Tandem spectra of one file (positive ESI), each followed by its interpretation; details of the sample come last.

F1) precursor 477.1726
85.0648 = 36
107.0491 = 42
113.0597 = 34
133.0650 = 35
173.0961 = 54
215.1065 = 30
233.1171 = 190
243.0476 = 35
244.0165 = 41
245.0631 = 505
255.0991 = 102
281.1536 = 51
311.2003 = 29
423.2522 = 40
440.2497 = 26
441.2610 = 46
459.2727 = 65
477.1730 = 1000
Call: Likely formula C22H30O10 ([M+Na]+, ion C22H30NaO10+). It comes off at 292 s.
Fragment ions: 85.0648 C5H9O+; 107.0491 C7H7O+; 113.0597 C6H9O2+; 133.0650 C9H9O+; 173.0961 C12H13O+; 215.1065 C14H15O2+; 233.1171 C14H17O3+; 243.0476 C8H12NaO7+; 245.0631 C8H14NaO7+; 255.0991 C14H16NaO3+; 281.1536 C19H21O2+; 477.1730 C22H30NaO10+ precursor

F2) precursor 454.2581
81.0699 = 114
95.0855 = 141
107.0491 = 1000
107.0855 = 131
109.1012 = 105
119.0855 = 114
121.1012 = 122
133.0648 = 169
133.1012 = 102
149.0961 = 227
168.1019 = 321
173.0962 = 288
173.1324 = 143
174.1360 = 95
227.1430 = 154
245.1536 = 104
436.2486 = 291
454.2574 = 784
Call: Ion formula C27H36NO5+; adduct and structure open. It comes off at 295 s.
Fragment ions: 81.0699 C6H9+; 95.0855 C7H11+; 107.0491 C7H7O+; 107.0855 C8H11+; 109.1012 C8H13+; 119.0855 C9H11+; 133.0648 C9H9O+; 149.0961 C10H13O+; 168.1019 C9H14NO2+; 173.0962 C12H13O+; 173.1324 C13H17+; 227.1430 C16H19O+; 245.1536 C16H21O2+; 436.2486 C27H34NO4+ loss of H2O; 454.2574 C27H36NO5+ precursor

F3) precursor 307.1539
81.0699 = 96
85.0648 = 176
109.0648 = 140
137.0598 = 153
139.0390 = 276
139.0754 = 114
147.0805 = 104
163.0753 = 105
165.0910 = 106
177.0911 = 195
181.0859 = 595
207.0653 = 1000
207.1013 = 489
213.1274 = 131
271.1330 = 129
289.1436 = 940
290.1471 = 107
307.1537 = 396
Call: Likely formula C17H22O5 ([M+H]+, ion C17H23O5+). It comes off at 297 s.
Fragment ions: 81.0699 C6H9+; 85.0648 C5H9O+; 109.0648 C7H9O+; 137.0598 C8H9O2+; 139.0390 C7H7O3+; 139.0754 C8H11O2+; 147.0805 C10H11O+; 163.0753 C10H11O2+; 165.0910 C10H13O2+; 177.0911 C11H13O2+; 181.0859 C10H13O3+; 207.0653 C11H11O4+; 207.1013 C12H15O3+; 213.1274 C15H17O+ loss of C2H6O4; 271.1330 C17H19O3+ loss of 2 H2O; 289.1436 C17H21O4+ loss of H2O; 307.1537 C17H23O5+ precursor

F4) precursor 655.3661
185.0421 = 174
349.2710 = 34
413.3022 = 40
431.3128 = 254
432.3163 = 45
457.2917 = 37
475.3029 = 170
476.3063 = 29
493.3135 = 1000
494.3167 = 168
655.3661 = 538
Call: Likely formula C32H56O12 ([M+Na]+, ion C32H56NaO12+). It comes off at 298 s.
Fragment ions: 185.0421 C6H10NaO5+; 431.3128 C25H44NaO4+; 475.3029 C26H44NaO6+; 493.3135 C26H46NaO7+; 655.3661 C32H56NaO12+ precursor

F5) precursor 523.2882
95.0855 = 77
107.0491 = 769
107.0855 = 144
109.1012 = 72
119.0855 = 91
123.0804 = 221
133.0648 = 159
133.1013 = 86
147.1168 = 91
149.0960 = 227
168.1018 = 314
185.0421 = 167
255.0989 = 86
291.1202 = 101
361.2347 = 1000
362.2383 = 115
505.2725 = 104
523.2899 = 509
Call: Likely formula C26H44O9 ([M+Na]+, ion C26H44NaO9+). It comes off at 298 s.
Fragment ions: 95.0855 C7H11+; 107.0491 C7H7O+; 107.0855 C8H11+; 109.1012 C8H13+; 119.0855 C9H11+; 123.0804 C8H11O+; 133.0648 C9H9O+; 149.0960 C10H13O+; 185.0421 C6H10NaO5+; 291.1202 C14H20NaO5+; 361.2347 C20H34NaO4+; 523.2899 C26H44NaO9+ precursor

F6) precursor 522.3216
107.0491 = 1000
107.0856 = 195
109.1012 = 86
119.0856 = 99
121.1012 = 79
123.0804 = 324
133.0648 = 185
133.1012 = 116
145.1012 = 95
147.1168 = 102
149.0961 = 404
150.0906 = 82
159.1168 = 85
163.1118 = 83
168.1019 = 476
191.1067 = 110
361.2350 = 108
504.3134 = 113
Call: Level 4: C32H44NO5+. It comes off at 302 s.
Fragment ions: 107.0491 C7H7O+; 107.0856 C8H11+; 109.1012 C8H13+; 119.0856 C9H11+; 123.0804 C8H11O+; 133.0648 C9H9O+; 145.1012 C11H13+; 149.0961 C10H13O+; 150.0906 C9H12NO+; 159.1168 C12H15+; 163.1118 C11H15O+; 168.1019 C9H14NO2+; 191.1067 C12H15O2+

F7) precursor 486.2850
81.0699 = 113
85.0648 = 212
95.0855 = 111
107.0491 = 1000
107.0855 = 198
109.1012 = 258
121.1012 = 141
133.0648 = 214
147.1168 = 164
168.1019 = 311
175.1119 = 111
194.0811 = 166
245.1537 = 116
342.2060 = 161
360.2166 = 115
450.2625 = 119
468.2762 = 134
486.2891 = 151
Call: Ion formula C28H40NO6+; adduct and structure open. It comes off at 302 s.
Fragment ions: 81.0699 C6H9+; 85.0648 C5H9O+; 95.0855 C7H11+; 107.0491 C7H7O+; 107.0855 C8H11+; 109.1012 C8H13+; 133.0648 C9H9O+; 168.1019 C9H14NO2+; 175.1119 C12H15O+; 194.0811 C10H12NO3+; 245.1537 C16H21O2+; 342.2060 C21H28NO3+; 360.2166 C21H30NO4+; 450.2625 C28H36NO4+ loss of 2 H2O; 468.2762 C28H38NO5+ loss of H2O; 486.2891 C28H40NO6+ precursor

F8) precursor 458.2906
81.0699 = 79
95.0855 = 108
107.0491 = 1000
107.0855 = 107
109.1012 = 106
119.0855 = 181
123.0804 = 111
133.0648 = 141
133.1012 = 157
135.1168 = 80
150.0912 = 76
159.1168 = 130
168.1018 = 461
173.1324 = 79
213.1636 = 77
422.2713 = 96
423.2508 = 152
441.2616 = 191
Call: Ion formula C27H40NO5+; adduct and structure open. It comes off at 307 s.
Fragment ions: 81.0699 C6H9+; 95.0855 C7H11+; 107.0491 C7H7O+; 107.0855 C8H11+; 109.1012 C8H13+; 119.0855 C9H11+; 123.0804 C8H11O+; 133.0648 C9H9O+; 150.0912 C9H12NO+; 159.1168 C12H15+; 168.1018 C9H14NO2+; 173.1324 C13H17+; 213.1636 C16H21+

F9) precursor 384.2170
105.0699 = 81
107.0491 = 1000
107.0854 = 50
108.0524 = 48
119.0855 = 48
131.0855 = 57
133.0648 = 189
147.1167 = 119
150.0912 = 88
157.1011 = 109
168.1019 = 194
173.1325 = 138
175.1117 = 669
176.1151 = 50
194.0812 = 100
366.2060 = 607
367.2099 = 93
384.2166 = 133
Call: Ion formula C23H30NO4+; adduct and structure open. It comes off at 309 s.
Fragment ions: 105.0699 C8H9+; 107.0491 C7H7O+; 107.0854 C8H11+; 119.0855 C9H11+; 131.0855 C10H11+; 133.0648 C9H9O+; 150.0912 C9H12NO+; 157.1011 C12H13+; 168.1019 C9H14NO2+; 173.1325 C13H17+; 175.1117 C12H15O+; 194.0812 C10H12NO3+; 366.2060 C23H28NO3+ loss of H2O; 384.2166 C23H30NO4+ precursor

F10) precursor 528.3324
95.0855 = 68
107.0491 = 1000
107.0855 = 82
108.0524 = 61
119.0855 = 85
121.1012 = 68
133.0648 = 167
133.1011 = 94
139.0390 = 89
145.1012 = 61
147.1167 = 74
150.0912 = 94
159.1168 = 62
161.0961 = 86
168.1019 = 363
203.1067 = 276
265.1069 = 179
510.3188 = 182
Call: Best ion formula, uncertain: C31H46NO6+. It comes off at 309 s.
Fragment ions: 95.0855 C7H11+; 107.0491 C7H7O+; 107.0855 C8H11+; 119.0855 C9H11+; 133.0648 C9H9O+; 139.0390 C7H7O3+; 145.1012 C11H13+; 150.0912 C9H12NO+; 159.1168 C12H15+; 161.0961 C11H13O+; 168.1019 C9H14NO2+; 203.1067 C13H15O2+; 265.1069 C14H17O5+

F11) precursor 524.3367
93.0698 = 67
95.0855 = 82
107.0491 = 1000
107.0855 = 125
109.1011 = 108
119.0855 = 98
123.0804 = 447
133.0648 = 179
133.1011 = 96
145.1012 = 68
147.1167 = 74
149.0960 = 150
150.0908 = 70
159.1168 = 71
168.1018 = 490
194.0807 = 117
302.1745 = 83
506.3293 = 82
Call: Ion formula C32H46NO5+; adduct and structure open. It comes off at 312 s.
Fragment ions: 93.0698 C7H9+; 95.0855 C7H11+; 107.0491 C7H7O+; 107.0855 C8H11+; 109.1011 C8H13+; 119.0855 C9H11+; 123.0804 C8H11O+; 133.0648 C9H9O+; 145.1012 C11H13+; 149.0960 C10H13O+; 150.0908 C9H12NO+; 159.1168 C12H15+; 168.1018 C9H14NO2+; 194.0807 C10H12NO3+; 302.1745 C18H24NO3+

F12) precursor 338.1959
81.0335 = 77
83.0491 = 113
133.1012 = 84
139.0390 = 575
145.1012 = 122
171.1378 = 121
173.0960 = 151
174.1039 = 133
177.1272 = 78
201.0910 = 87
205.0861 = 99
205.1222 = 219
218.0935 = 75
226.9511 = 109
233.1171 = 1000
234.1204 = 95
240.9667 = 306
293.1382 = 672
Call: Ion formula C18H28NO5+; adduct and structure open. It comes off at 313 s.
Fragment ions: 81.0335 C5H5O+; 83.0491 C5H7O+; 139.0390 C7H7O3+; 145.1012 C11H13+; 171.1378 C10H19O2+; 173.0960 C12H13O+; 174.1039 C12H14O+•; 177.1272 C12H17O+; 205.0861 C12H13O3+; 205.1222 C13H17O2+; 233.1171 C14H17O3+; 293.1382 C16H21O5+ loss of C2H7N

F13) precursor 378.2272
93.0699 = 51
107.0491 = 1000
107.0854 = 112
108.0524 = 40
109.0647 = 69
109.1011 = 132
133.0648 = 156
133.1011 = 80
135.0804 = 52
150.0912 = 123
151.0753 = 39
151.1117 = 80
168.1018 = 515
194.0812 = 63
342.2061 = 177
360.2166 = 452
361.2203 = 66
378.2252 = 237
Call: Ion formula C21H32NO5+; adduct and structure open. It comes off at 313 s.
Fragment ions: 93.0699 C7H9+; 107.0491 C7H7O+; 107.0854 C8H11+; 109.0647 C7H9O+; 109.1011 C8H13+; 133.0648 C9H9O+; 135.0804 C9H11O+; 150.0912 C9H12NO+; 151.1117 C10H15O+; 168.1018 C9H14NO2+; 194.0812 C10H12NO3+; 342.2061 C21H28NO3+ loss of 2 H2O; 360.2166 C21H30NO4+ loss of H2O; 378.2252 C21H32NO5+ precursor

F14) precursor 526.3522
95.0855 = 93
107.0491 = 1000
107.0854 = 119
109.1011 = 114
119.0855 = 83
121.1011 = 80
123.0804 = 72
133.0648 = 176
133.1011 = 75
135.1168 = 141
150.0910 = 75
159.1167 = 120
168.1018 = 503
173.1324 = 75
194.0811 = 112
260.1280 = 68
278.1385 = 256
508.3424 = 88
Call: Ion formula C32H48NO5+; adduct and structure open. It comes off at 314 s.
Fragment ions: 95.0855 C7H11+; 107.0491 C7H7O+; 107.0854 C8H11+; 109.1011 C8H13+; 119.0855 C9H11+; 123.0804 C8H11O+; 133.0648 C9H9O+; 150.0910 C9H12NO+; 159.1167 C12H15+; 168.1018 C9H14NO2+; 173.1324 C13H17+; 194.0811 C10H12NO3+; 260.1280 C15H18NO3+; 278.1385 C15H20NO4+; 508.3424 C32H46NO4+ loss of H2O

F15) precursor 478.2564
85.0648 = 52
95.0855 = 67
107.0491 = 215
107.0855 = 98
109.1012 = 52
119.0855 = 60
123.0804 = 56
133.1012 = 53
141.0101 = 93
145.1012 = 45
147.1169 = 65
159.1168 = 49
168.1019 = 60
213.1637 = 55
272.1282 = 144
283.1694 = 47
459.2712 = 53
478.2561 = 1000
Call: Ion formula C27H37NNaO5+; adduct and structure open. This ion alone may not settle the call. It comes off at 315 s.
Fragment ions: 85.0648 C5H9O+; 95.0855 C7H11+; 107.0491 C7H7O+; 107.0855 C8H11+; 109.1012 C8H13+; 119.0855 C9H11+; 123.0804 C8H11O+; 145.1012 C11H13+; 159.1168 C12H15+; 168.1019 C9H14NO2+; 213.1637 C16H21+; 272.1282 C16H18NO3+; 283.1694 C19H23O2+; 478.2561 C27H37NNaO5+ precursor

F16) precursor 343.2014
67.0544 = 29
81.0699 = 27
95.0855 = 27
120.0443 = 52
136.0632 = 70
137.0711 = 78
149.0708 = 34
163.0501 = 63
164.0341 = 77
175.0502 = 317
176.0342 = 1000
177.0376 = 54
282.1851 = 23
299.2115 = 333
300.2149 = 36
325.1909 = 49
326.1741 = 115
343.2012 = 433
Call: Likely formula C20H26N2O3 ([M+H]+, ion C20H27N2O3+). It comes off at 315 s.
Fragment ions: 120.0443 C7H6NO+; 137.0711 C7H9N2O+; 163.0501 C8H7N2O2+; 164.0341 C8H6NO3+; 175.0502 C9H7N2O2+; 176.0342 C9H6NO3+; 299.2115 C19H27N2O+ loss of CO2; 325.1909 C20H25N2O2+ loss of H2O; 326.1741 C20H24NO3+ loss of NH3; 343.2012 C20H27N2O3+ precursor

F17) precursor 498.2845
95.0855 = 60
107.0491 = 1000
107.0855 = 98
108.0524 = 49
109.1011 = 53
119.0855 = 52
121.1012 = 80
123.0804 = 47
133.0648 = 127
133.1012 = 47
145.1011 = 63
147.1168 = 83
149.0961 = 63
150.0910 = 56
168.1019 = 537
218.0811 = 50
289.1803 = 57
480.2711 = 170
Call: Best ion formula, uncertain: C29H40NO6+. It comes off at 317 s.
Fragment ions: 95.0855 C7H11+; 107.0491 C7H7O+; 107.0855 C8H11+; 109.1011 C8H13+; 119.0855 C9H11+; 123.0804 C8H11O+; 133.0648 C9H9O+; 145.1011 C11H13+; 149.0961 C10H13O+; 150.0910 C9H12NO+; 168.1019 C9H14NO2+; 218.0811 C12H12NO3+; 289.1803 C18H25O3+

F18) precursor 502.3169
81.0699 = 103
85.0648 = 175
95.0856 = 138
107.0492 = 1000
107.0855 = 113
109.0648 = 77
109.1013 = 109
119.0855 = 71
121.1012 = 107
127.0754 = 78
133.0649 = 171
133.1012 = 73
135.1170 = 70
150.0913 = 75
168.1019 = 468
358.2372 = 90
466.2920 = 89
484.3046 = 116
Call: Best ion formula, uncertain: C29H44NO6+. It comes off at 320 s.
Fragment ions: 81.0699 C6H9+; 85.0648 C5H9O+; 95.0856 C7H11+; 107.0492 C7H7O+; 107.0855 C8H11+; 109.0648 C7H9O+; 109.1013 C8H13+; 119.0855 C9H11+; 127.0754 C7H11O2+; 133.0649 C9H9O+; 150.0913 C9H12NO+; 168.1019 C9H14NO2+; 358.2372 C22H32NO3+; 484.3046 C29H42NO5+ loss of H2O

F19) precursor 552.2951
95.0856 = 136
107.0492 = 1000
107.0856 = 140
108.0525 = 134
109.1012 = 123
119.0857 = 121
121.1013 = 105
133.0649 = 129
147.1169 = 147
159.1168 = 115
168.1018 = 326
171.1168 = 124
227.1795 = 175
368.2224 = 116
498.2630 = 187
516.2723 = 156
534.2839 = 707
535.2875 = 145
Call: Best ion formula, uncertain: C32H42NO7+. It comes off at 324 s.
Fragment ions: 95.0856 C7H11+; 107.0492 C7H7O+; 107.0856 C8H11+; 109.1012 C8H13+; 119.0857 C9H11+; 133.0649 C9H9O+; 159.1168 C12H15+; 168.1018 C9H14NO2+; 171.1168 C13H15+; 227.1795 C17H23+; 368.2224 C23H30NO3+; 498.2630 C32H36NO4+ loss of 3 H2O; 534.2839 C32H40NO6+ loss of H2O

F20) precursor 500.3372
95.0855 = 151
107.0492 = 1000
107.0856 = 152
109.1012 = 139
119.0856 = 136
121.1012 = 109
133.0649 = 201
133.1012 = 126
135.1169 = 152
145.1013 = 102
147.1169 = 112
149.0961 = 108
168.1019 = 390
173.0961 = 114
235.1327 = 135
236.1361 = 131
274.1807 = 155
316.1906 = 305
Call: Best ion formula, uncertain: C30H46NO5+. It comes off at 325 s.
Fragment ions: 95.0855 C7H11+; 107.0492 C7H7O+; 107.0856 C8H11+; 109.1012 C8H13+; 119.0856 C9H11+; 133.0649 C9H9O+; 145.1013 C11H13+; 149.0961 C10H13O+; 168.1019 C9H14NO2+; 173.0961 C12H13O+; 235.1327 C14H19O3+; 274.1807 C17H24NO2+; 316.1906 C19H26NO3+

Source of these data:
Source: Alternaria
MS platform: Q Exactive
Study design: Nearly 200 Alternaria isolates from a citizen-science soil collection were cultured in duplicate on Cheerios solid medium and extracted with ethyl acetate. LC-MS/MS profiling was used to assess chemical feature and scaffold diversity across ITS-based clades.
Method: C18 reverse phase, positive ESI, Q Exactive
Time: 3 weeks
Material: fungal culture extract
Extract: ethyl acetate
Data set: Chemical and Genetic Fungal Diversity
MassIVE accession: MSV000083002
